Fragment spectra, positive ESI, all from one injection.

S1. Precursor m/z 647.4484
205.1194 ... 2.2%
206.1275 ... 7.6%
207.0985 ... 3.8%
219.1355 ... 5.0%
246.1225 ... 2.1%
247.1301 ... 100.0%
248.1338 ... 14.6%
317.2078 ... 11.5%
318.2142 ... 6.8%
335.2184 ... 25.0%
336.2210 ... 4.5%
Ion formula C36H64NaO8+; adduct and structure open. RT 369 s.

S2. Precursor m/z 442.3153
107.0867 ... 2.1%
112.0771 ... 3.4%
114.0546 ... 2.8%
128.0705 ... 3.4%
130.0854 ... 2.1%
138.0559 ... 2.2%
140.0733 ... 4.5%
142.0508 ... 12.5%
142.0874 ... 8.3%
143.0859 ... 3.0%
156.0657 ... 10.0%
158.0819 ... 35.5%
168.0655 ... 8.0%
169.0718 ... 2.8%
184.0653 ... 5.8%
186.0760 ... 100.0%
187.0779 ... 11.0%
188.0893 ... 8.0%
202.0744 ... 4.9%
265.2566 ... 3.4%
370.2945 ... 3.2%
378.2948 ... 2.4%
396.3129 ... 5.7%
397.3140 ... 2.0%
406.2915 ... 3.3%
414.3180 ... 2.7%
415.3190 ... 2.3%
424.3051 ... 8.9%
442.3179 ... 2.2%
Fragments: 186.0760 C8H12NO4+, 158.0819 C7H12NO3+, 156.0657 C7H10NO3+, 142.0508 C6H8NO3+. Ion formula probably C24H44NO6+. RT 383 s.

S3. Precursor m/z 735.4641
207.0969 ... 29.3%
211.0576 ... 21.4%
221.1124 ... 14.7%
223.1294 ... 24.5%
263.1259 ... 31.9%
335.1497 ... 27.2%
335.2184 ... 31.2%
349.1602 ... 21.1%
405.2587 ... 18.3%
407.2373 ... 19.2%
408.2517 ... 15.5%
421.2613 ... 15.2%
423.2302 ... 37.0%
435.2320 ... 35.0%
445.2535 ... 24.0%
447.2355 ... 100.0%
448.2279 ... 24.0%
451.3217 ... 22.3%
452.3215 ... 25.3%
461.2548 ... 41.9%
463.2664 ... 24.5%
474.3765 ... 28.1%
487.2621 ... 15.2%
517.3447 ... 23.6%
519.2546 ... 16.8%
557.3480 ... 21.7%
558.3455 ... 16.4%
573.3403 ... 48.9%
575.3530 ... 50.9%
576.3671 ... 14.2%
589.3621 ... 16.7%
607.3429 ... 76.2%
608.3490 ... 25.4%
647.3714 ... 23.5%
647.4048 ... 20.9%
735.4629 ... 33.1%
Assigned ions: 607.3429 C34H40FN10+, 573.3403 C38H42FN4+, 447.2355 C22H27N10O+. Best formula C42H55FN10O as [M+H]+; not identified further. RT 442 s.

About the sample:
Sample origin: Trachymyrmex septentrionalis fungus garden with fungus
Acquired on: maXis
Extract: dichloromethane-methanol 2:1
Material: fungus garden
Strain: JKS1884
Method: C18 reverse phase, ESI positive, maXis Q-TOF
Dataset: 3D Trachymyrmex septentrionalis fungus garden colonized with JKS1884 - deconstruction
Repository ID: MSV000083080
